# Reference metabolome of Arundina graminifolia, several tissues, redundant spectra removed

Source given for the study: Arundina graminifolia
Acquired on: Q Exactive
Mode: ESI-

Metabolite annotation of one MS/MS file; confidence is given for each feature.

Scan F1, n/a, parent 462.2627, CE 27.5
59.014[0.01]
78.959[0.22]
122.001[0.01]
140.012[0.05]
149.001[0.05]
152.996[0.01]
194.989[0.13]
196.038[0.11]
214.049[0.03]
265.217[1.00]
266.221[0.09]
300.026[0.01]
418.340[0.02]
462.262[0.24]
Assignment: Level 3: LPE 17:2 | C22H42NO7P | [M-H]-.
Fragment ions: 78.959 O3P-; 140.012 C2H7NO4P-; 149.001 C4H6O4P-; 196.038 C5H11NO5P-; 265.217 C17H29O2-; 462.262 precursor

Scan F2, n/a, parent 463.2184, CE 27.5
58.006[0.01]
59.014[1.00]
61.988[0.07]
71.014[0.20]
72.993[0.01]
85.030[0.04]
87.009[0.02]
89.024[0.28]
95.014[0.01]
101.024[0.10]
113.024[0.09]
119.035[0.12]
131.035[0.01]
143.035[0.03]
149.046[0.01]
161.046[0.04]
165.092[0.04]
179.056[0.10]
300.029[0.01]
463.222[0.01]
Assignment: Composition C21H35O11-; not identified further.
Fragment ions: 59.014 C2H3O2-; 71.014 C3H3O2-; 89.024 C3H5O3-; 101.024 C4H5O3-; 113.024 C5H5O3-; 119.035 C4H7O4-; 165.092 C10H13O2-; 179.056 C6H11O6-; 463.222 precursor

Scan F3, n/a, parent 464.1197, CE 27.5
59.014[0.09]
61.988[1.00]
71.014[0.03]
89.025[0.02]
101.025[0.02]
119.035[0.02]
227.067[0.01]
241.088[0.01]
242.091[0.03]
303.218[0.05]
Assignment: Level 4: C21H22NO11-.
Fragment ions: 59.014 C2H3O2-

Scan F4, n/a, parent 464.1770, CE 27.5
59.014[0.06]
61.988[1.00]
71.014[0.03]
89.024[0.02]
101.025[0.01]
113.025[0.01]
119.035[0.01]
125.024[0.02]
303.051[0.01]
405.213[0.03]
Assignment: The ion is best explained as C19H30NO12-.
Fragment ions: 59.014 C2H3O2-

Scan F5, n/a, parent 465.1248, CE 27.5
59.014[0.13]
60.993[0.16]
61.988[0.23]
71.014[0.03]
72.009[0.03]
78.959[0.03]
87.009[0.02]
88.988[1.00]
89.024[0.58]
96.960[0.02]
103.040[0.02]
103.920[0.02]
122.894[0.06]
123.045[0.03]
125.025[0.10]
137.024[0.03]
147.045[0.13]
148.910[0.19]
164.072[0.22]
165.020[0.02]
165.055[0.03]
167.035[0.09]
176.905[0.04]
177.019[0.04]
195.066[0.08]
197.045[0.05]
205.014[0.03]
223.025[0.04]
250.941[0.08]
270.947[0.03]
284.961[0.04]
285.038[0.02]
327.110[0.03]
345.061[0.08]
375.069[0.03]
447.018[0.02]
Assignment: Composition C18H25O14-; not identified further.
Fragment ions: 59.014 C2H3O2-; 60.993 CHO3-; 88.988 C2HO4-; 89.024 C3H5O3-; 125.025 C6H5O3-; 147.045 C9H7O2-; 167.035 C8H7O4-; 177.019 C9H5O4-; 195.066 C10H11O4-; 223.025 C10H7O6-; 345.061 C17H13O8-

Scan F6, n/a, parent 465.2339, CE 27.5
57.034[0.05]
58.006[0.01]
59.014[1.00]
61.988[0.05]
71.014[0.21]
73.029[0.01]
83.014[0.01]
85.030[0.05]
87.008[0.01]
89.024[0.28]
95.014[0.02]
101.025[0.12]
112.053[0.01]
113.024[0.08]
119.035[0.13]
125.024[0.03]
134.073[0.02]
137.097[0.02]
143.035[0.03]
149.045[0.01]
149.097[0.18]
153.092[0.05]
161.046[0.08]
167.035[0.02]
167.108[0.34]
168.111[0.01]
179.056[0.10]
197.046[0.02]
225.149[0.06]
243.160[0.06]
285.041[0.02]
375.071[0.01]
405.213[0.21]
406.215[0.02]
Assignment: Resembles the [M+HCOO]- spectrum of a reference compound (CC(O)C=CC1(O)C(C)C(OC2OC(CO)C(O)C(O)C2O)C(O)CC1(C)C, m/z 451.2185); the precursor differs by +CH2. (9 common, 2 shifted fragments) Ion C21H37O11-, neutral C20H36O9. The formula is firmer than the structure.
Fragment ions: 59.014 C2H3O2-; 71.014 C3H3O2-; 73.029 C3H5O2-; 85.030 C4H5O2-; 89.024 C3H5O3-; 101.025 C4H5O3-; 113.024 C5H5O3-; 119.035 C4H7O4-; 143.035 C6H7O4-; 161.046 C6H9O5-; 179.056 C6H11O6-; 405.213 C19H33O9- loss of C2H4O2

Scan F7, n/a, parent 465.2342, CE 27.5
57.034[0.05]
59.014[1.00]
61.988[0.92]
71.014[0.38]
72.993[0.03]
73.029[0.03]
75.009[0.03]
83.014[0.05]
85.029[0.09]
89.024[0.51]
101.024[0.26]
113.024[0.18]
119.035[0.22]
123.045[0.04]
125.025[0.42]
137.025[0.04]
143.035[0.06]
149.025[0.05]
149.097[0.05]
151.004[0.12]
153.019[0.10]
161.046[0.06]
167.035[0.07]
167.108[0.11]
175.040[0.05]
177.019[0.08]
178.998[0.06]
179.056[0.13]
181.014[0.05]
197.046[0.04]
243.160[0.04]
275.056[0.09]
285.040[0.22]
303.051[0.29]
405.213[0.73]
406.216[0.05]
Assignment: Composition C21H37O11-; not identified further.
Fragment ions: 57.034 C3H5O-; 59.014 C2H3O2-; 71.014 C3H3O2-; 83.014 C4H3O2-; 85.029 C4H5O2-; 89.024 C3H5O3-; 101.024 C4H5O3-; 113.024 C5H5O3-; 119.035 C4H7O4-; 125.025 C6H5O3-; 137.025 C7H5O3-; 143.035 C6H7O4-; 149.025 C8H5O3-; 149.097 C10H13O-; 153.019 C7H5O4-; 161.046 C6H9O5-; 167.035 C8H7O4-; 167.108 C10H15O2-; 175.040 C10H7O3-; 179.056 C6H11O6-; 181.014 C8H5O5-

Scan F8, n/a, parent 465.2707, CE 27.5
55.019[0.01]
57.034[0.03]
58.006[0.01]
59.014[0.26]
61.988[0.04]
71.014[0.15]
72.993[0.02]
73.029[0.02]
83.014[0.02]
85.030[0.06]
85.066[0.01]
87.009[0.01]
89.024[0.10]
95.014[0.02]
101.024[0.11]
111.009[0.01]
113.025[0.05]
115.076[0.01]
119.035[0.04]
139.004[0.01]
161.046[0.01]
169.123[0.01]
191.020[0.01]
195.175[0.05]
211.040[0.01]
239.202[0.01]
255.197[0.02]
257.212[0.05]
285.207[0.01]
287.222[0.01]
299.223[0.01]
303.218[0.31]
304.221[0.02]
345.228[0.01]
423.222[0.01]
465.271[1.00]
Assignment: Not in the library, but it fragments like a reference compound (CCCCCCCCCCCCOC1OC(CO)C(OC2OC(CO)C(O)C(O)C2O)C(O)C1O) offset by -44.0262 = -C2H4O. (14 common, 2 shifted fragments) Ion C22H41O10-, neutral C22H42O10. The scaffold is a hypothesis.
Fragment ions: 55.019 C3H3O-; 57.034 C3H5O-; 59.014 C2H3O2-; 71.014 C3H3O2-; 73.029 C3H5O2-; 83.014 C4H3O2-; 85.030 C4H5O2-; 87.009 C3H3O3-; 89.024 C3H5O3-; 95.014 C5H3O2-; 101.024 C4H5O3-; 113.025 C5H5O3-; 119.035 C4H7O4-; 161.046 C6H9O5-; 303.218 C16H31O5-; 465.271 precursor

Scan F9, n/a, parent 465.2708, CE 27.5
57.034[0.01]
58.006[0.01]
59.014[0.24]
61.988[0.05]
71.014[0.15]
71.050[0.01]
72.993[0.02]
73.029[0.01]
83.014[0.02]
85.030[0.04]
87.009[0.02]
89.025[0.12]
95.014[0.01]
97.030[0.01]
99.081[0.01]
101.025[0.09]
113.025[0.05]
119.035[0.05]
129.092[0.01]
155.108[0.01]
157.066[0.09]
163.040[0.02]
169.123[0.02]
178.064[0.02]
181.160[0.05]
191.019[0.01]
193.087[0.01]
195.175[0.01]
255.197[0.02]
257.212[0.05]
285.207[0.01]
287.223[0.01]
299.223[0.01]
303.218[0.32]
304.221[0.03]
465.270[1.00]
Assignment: Composition C22H41O10-; not identified further.
Fragment ions: 59.014 C2H3O2-; 71.014 C3H3O2-; 72.993 C2HO3-; 73.029 C3H5O2-; 83.014 C4H3O2-; 85.030 C4H5O2-; 87.009 C3H3O3-; 89.025 C3H5O3-; 95.014 C5H3O2-; 101.025 C4H5O3-; 113.025 C5H5O3-; 119.035 C4H7O4-; 157.066 C11H9O-; 163.040 C9H7O3-; 169.123 C10H17O2-; 181.160 C12H21O-; 193.087 C11H13O3-; 255.197 C15H27O3-; 257.212 C15H29O3-; 287.223 C16H31O4-; 303.218 C16H31O5-; 465.270 precursor

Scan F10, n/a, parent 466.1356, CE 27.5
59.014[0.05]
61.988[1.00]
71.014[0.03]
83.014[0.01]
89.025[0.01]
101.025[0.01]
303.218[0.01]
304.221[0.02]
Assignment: Level 4: C21H24NO11-.
Fragment ions: 59.014 C2H3O2-

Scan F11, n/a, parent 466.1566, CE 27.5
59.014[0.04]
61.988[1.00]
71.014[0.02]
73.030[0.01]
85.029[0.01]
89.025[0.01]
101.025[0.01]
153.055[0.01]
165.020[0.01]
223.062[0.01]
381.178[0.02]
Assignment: The ion is best explained as C18H28NO13-.
Fragment ions: 59.014 C2H3O2-

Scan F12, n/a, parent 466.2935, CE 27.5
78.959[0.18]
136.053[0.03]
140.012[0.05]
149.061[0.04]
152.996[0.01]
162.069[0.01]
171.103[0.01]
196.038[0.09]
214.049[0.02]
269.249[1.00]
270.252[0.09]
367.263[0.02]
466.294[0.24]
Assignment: LPE 17:0, C22H46NO7P, [M-H]-; lysophosphatidylethanolamine by its class-specific fragments. Branching and the place of the chain on the backbone are not determined.
Fragment ions: 78.959 O3P-; 140.012 C2H7NO4P-; 196.038 C5H11NO5P-; 269.249 C17H33O2-; 466.294 precursor

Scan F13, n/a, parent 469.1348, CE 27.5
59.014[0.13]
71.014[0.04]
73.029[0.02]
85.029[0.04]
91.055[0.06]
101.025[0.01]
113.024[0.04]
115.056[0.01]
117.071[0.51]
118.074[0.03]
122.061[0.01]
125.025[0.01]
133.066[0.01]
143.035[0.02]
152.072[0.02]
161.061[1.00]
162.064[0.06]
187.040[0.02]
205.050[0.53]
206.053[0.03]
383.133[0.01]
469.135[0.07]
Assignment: Likely formula C21H26O12 ([M-H]-, ion C21H25O12-).
Fragment ions: 59.014 C2H3O2-; 91.055 C7H7-; 113.024 C5H5O3-; 117.071 C9H9-; 161.061 C10H9O2-; 205.050 C11H9O4-; 469.135 precursor

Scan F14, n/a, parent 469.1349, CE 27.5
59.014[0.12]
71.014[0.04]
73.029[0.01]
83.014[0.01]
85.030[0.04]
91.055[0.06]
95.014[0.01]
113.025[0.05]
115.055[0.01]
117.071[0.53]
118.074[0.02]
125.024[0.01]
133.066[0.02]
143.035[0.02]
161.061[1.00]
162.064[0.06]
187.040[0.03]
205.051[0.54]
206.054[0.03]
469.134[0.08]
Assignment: Likely formula C21H26O12 ([M-H]-, ion C21H25O12-).
Fragment ions: 59.014 C2H3O2-; 91.055 C7H7-; 113.025 C5H5O3-; 117.071 C9H9-; 161.061 C10H9O2-; 205.051 C11H9O4-; 469.134 precursor

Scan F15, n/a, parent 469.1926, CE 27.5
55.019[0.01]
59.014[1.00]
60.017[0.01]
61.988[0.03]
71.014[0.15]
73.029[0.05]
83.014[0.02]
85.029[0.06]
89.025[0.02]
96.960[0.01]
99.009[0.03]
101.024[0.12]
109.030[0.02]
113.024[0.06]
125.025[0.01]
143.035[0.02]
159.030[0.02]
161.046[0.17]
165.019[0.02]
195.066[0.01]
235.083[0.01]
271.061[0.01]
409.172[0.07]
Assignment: Composition C19H33O13-; not identified further.
Fragment ions: 59.014 C2H3O2-; 71.014 C3H3O2-; 73.029 C3H5O2-; 85.029 C4H5O2-; 101.024 C4H5O3-; 113.024 C5H5O3-; 161.046 C6H9O5-; 409.172 C17H29O11- loss of C2H4O2

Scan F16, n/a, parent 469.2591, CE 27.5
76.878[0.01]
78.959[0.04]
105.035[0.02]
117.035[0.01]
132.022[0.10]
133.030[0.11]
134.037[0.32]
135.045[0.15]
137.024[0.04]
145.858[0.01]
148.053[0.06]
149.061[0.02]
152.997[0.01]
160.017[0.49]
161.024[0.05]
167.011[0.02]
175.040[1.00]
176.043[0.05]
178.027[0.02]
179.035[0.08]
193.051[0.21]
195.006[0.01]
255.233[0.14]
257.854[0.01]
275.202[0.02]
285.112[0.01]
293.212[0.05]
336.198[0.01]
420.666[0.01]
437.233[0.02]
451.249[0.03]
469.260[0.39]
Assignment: Likely formula C28H38O6 ([M-H]-, ion C28H37O6-).
Fragment ions: 133.030 C8H5O2-; 134.037 C8H6O2-•; 135.045 C8H7O2-; 161.024 C9H5O3-; 175.040 C10H7O3-; 179.035 C9H7O4-; 193.051 C10H9O4-; 255.233 C16H31O2-; 469.260 precursor

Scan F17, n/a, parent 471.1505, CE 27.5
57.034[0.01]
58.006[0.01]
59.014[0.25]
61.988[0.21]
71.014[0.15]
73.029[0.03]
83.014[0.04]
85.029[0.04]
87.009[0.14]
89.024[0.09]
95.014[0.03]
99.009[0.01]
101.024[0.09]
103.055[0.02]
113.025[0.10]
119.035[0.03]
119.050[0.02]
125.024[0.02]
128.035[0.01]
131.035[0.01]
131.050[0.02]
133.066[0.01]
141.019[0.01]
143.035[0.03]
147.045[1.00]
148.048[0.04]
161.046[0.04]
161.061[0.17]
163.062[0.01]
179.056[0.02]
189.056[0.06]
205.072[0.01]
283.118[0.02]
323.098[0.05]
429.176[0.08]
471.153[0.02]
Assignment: Composition C21H27O12-; not identified further. Class: Cinnamic acids and derivatives.
Fragment ions: 59.014 C2H3O2-; 71.014 C3H3O2-; 83.014 C4H3O2-; 85.029 C4H5O2-; 87.009 C3H3O3-; 89.024 C3H5O3-; 101.024 C4H5O3-; 113.025 C5H5O3-; 147.045 C9H7O2-; 161.046 C6H9O5-; 161.061 C10H9O2-; 189.056 C11H9O3-; 471.153 precursor

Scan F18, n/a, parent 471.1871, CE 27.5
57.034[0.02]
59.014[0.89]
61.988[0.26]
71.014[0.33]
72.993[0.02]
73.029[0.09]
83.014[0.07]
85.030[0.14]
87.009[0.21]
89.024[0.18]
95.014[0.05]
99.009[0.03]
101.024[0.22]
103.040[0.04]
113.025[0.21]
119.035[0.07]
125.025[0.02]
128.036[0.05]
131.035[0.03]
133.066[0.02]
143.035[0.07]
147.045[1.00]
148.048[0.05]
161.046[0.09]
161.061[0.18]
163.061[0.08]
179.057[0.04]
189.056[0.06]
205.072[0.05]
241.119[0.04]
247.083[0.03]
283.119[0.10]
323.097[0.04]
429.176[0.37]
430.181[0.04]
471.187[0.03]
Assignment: Composition C22H31O11-; not identified further.
Fragment ions: 59.014 C2H3O2-; 71.014 C3H3O2-; 73.029 C3H5O2-; 83.014 C4H3O2-; 85.030 C4H5O2-; 87.009 C3H3O3-; 89.024 C3H5O3-; 95.014 C5H3O2-; 101.024 C4H5O3-; 113.025 C5H5O3-; 119.035 C4H7O4-; 143.035 C6H7O4-; 147.045 C9H7O2-; 161.046 C6H9O5-; 161.061 C10H9O2-; 163.061 C6H11O5-; 189.056 C11H9O3-; 205.072 C8H13O6-; 283.119 C14H19O6-; 471.187 precursor
